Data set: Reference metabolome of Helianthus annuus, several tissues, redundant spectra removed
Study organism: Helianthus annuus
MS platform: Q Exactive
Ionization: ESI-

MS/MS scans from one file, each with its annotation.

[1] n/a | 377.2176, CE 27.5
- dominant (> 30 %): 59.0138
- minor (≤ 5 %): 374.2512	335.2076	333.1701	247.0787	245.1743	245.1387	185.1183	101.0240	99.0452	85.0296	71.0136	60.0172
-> C18H33O8-; most likely C18H34O8 as [M-H]-. No structure assigned. Likely class: Fatty Acyls. (p = 0.95).
Peak formulas, by exact mass: 59.0138 = C2H3O2-

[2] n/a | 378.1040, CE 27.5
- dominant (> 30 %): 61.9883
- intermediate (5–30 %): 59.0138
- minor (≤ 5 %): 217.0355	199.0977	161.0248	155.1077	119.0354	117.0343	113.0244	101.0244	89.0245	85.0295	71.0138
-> Level 4: C14H20NO11-.
Peak formulas, by exact mass: 59.0138 = C2H3O2-

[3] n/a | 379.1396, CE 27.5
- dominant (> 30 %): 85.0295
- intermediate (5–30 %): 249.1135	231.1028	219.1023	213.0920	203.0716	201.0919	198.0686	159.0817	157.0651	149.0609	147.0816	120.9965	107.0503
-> C19H23O8-; most likely C19H24O8 as [M-H]-. No structure assigned. (p = 0.99).
Peak formulas, by exact mass: 249.1135 = C14H17O4- | 231.1028 = C14H15O3- | 219.1023 = C13H15O3- | 213.0920 = C14H13O2- | 203.0716 = C12H11O3- | 201.0919 = C13H13O2- | 159.0817 = C11H11O- | 149.0609 = C9H9O2- | 147.0816 = C10H11O- | 107.0503 = C7H7O- | 85.0295 = C4H5O2-

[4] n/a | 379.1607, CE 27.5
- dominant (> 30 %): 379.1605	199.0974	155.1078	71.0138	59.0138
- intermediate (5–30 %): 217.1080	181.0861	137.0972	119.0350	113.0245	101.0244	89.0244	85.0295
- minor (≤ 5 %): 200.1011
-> C16H27O10-; most likely C16H28O10 as [M-H]-. No structure assigned. (p = 0.99).
Peak formulas, by exact mass: 379.1605 = precursor | 217.1080 = C10H17O5- | 199.0974 = C10H15O4- | 155.1078 = C9H15O2- | 137.0972 = C9H13O- | 119.0350 = C4H7O4- | 113.0245 = C5H5O3- | 101.0244 = C4H5O3- | 89.0244 = C3H5O3- | 85.0295 = C4H5O2- | 71.0138 = C3H3O2- | 59.0138 = C2H3O2-

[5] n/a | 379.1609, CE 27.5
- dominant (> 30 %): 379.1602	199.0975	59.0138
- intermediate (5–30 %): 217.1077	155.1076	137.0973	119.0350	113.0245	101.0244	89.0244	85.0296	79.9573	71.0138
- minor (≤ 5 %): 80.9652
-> Level 3: related to the [M-H]- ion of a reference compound, CC1=C(COC2OC(CO)C(O)C(O)C2O)C(C(CO)C(=O)O)CC1, with +H2O (+18.0106 Da). 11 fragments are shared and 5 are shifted. That gives C16H27O10-. The formula is firmer than the structure.
Peak formulas, by exact mass: 379.1602 = precursor | 199.0975 = C10H15O4- | 137.0973 = C9H13O- | 119.0350 = C4H7O4- | 113.0245 = C5H5O3- | 101.0244 = C4H5O3- | 89.0244 = C3H5O3- | 85.0296 = C4H5O2- | 71.0138 = C3H3O2- | 59.0138 = C2H3O2-

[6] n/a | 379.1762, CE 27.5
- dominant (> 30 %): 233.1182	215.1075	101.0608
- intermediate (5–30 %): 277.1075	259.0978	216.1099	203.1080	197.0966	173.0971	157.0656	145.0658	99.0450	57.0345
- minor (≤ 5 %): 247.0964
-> C20H27O7-; most likely C20H28O7 as [M-H]-. No structure assigned. (p = 0.98).
Peak formulas, by exact mass: 259.0978 = C15H15O4- | 233.1182 = C14H17O3- | 215.1075 = C14H15O2- | 203.1080 = C13H15O2- | 173.0971 = C12H13O- | 157.0656 = C11H9O- | 145.0658 = C10H9O- | 101.0608 = C5H9O2- | 99.0450 = C5H7O2- | 57.0345 = C3H5O-

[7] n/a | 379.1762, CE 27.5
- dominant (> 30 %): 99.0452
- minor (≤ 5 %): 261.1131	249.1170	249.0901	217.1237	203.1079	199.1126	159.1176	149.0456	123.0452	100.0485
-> C20H27O7-; most likely C20H28O7 as [M-H]-. No structure assigned. Likely class: Prenol lipids. (p = 0.93).
Peak formulas, by exact mass: 99.0452 = C5H7O2-

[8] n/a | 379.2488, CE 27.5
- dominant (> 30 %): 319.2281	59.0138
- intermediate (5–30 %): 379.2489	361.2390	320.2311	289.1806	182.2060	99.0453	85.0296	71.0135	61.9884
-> Composition C22H35O5-; not identified further. Likely class: Prenol lipids. (p = 1.00).
Peak formulas, by exact mass: 379.2489 = precursor | 361.2390 = C22H33O4- loss of H2O | 319.2281 = C20H31O3- loss of C2H4O2 | 99.0453 = C5H7O2- | 85.0296 = C4H5O2- | 71.0135 = C3H3O2- | 59.0138 = C2H3O2-

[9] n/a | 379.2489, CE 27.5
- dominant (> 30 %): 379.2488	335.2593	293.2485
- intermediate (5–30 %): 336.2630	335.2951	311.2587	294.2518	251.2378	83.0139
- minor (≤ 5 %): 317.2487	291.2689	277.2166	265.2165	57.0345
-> C22H35O5-; most likely C22H36O5 as [M-H]-. No structure assigned. (p = 0.99).
Peak formulas, by exact mass: 379.2488 = precursor | 335.2593 = C21H35O3- loss of CO2 | 317.2487 = C21H33O2- loss of CH2O3 | 293.2485 = C19H33O2- loss of C3H2O3 | 251.2378 = C17H31O- | 83.0139 = C4H3O2- | 57.0345 = C3H5O-
Chance of each structure for C22H36O5 [M-H]-: 4-hydroxy-6-(17-hydroxy-2-oxoheptadecyl)pyran-2-one, O=C(CCCCCCCCCCCCCCCO)Cc1cc(O)cc(=O)o1 29% | O=C(O)CCCCCCCCCCCCCCCCc1cc(O)cc(=O)o1 (in silico) 4% | something else 67%

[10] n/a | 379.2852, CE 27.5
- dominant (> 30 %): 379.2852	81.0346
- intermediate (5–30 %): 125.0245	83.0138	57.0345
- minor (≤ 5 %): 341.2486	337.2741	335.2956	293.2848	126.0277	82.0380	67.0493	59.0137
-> Composition C23H39O4-; not identified further. Likely class: Fatty Acyls. (p = 0.99).
Peak formulas, by exact mass: 379.2852 = precursor | 125.0245 = C6H5O3- | 83.0138 = C4H3O2- | 81.0346 = C5H5O- | 57.0345 = C3H5O-

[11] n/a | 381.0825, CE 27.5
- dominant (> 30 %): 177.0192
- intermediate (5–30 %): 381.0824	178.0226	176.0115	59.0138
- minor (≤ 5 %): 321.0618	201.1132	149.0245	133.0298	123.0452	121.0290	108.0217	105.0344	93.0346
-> C17H17O10-; most likely C17H18O10 as [M-H]-. No structure assigned. Likely class: Coumarins and derivatives. (p = 0.99).
Peak formulas, by exact mass: 381.0824 = precursor | 177.0192 = C9H5O4- | 59.0138 = C2H3O2-
Chance of each structure for C17H18O10 [M-H]-: CC(=O)OCC1OC(Oc2cc3oc(=O)ccc3cc2O)C(O)C(O)C1O (in silico) 9% | CC(=O)OCC1OC(Oc2c(O)ccc3ccc(=O)oc23)C(O)C(O)C1O 4% | something else 87%

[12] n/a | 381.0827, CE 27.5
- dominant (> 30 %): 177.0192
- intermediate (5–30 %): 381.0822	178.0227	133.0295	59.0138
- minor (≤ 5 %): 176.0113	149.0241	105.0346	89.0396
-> C17H17O10-; most likely C17H18O10 as [M-H]-. No structure assigned. (p = 0.99).
Peak formulas, by exact mass: 381.0822 = precursor | 177.0192 = C9H5O4- | 133.0295 = C8H5O2- | 59.0138 = C2H3O2-
Chance of each structure for C17H18O10 [M-H]-: CC(=O)OCC1OC(Oc2cc3oc(=O)ccc3cc2O)C(O)C(O)C1O (in silico) 9% | CC(=O)OCC1OC(Oc2c(O)ccc3ccc(=O)oc23)C(O)C(O)C1O 4% | something else 87%

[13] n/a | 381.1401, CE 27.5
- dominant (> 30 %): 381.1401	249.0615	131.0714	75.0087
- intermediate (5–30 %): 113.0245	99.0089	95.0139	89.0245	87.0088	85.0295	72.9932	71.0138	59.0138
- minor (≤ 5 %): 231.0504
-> Composition C15H25O11-; not identified further. (p = 0.98).
Peak formulas, by exact mass: 381.1401 = precursor | 249.0615 = C9H13O8- | 131.0714 = C6H11O3- | 113.0245 = C5H5O3- | 99.0089 = C4H3O3- | 95.0139 = C5H3O2- | 89.0245 = C3H5O3- | 87.0088 = C3H3O3- | 85.0295 = C4H5O2- | 75.0087 = C2H3O3- | 72.9932 = C2HO3- | 71.0138 = C3H3O2- | 59.0138 = C2H3O2-

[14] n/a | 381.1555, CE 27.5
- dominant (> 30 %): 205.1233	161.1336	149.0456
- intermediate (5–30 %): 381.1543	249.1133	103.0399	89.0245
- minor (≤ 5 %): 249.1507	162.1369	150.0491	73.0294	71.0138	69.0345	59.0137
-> C19H25O8-; most likely C19H26O8 as [M-H]-. No structure assigned. (p = 0.91).
Peak formulas, by exact mass: 381.1543 = precursor | 249.1133 = C14H17O4- | 205.1233 = C13H17O2- | 161.1336 = C12H17- | 149.0456 = C5H9O5- | 103.0399 = C4H7O3- | 89.0245 = C3H5O3- | 73.0294 = C3H5O2- | 71.0138 = C3H3O2-

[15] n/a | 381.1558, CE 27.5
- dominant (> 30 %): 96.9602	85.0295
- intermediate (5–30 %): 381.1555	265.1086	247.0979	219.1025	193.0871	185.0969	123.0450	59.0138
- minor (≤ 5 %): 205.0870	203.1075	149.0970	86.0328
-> C19H25O8-; most likely C19H26O8 as [M-H]-. No structure assigned. (p = 0.93).
Peak formulas, by exact mass: 381.1555 = precursor | 265.1086 = C14H17O5- | 247.0979 = C14H15O4- | 219.1025 = C13H15O3- | 203.1075 = C13H15O2- | 193.0871 = C11H13O3- | 185.0969 = C13H13O- | 149.0970 = C10H13O- | 123.0450 = C7H7O2- | 85.0295 = C4H5O2- | 59.0138 = C2H3O2-

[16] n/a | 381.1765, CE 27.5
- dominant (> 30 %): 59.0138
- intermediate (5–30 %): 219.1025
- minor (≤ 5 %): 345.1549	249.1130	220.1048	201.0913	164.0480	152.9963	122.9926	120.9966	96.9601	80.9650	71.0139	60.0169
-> Composition C16H29O10-; not identified further. (p = 0.99).
Peak formulas, by exact mass: 219.1025 = C13H15O3- | 59.0138 = C2H3O2-

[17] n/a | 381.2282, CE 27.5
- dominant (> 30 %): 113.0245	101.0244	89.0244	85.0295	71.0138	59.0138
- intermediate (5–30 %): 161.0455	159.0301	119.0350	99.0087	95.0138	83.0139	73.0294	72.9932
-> C21H33O6-; most likely C21H34O6 as [M-H]-. No structure assigned. (p = 0.73).
Peak formulas, by exact mass: 161.0455 = C6H9O5- | 159.0301 = C6H7O5- | 119.0350 = C4H7O4- | 113.0245 = C5H5O3- | 101.0244 = C4H5O3- | 99.0087 = C4H3O3- | 95.0138 = C5H3O2- | 89.0244 = C3H5O3- | 85.0295 = C4H5O2- | 83.0139 = C4H3O2- | 73.0294 = C3H5O2- | 72.9932 = C2HO3- | 71.0138 = C3H3O2- | 59.0138 = C2H3O2-

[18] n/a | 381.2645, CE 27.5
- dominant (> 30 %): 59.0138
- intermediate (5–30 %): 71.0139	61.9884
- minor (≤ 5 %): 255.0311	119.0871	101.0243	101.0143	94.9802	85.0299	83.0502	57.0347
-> Tentative composition C22H37O5-. (p = 0.68).
Peak formulas, by exact mass: 71.0139 = C3H3O2- | 59.0138 = C2H3O2-

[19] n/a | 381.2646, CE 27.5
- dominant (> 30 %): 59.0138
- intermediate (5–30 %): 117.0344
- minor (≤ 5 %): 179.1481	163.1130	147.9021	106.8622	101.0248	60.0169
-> Composition C22H37O5-; not identified further. (p = 0.98).
Peak formulas, by exact mass: 117.0344 = C8H5O- | 59.0138 = C2H3O2-

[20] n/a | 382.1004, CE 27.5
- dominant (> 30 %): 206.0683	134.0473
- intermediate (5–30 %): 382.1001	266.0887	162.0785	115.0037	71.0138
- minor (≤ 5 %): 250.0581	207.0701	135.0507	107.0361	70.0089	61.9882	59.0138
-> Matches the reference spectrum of S-N6-succinyladenosine. Formula C14H17N5O8, ion [M-H]-, structure OCC1OC(n2cnc3c(NC(CC(=O)O)C(=O)O)ncnc32)C(O)C1O. (Nucleosides, nucleotides, and analogues > Purine nucleosides).
Peak formulas, by exact mass: 382.1001 = precursor | 115.0037 = C4H3O4- from *C(CC(=O)O)C(=O)O | 71.0138 = C3H3O2-
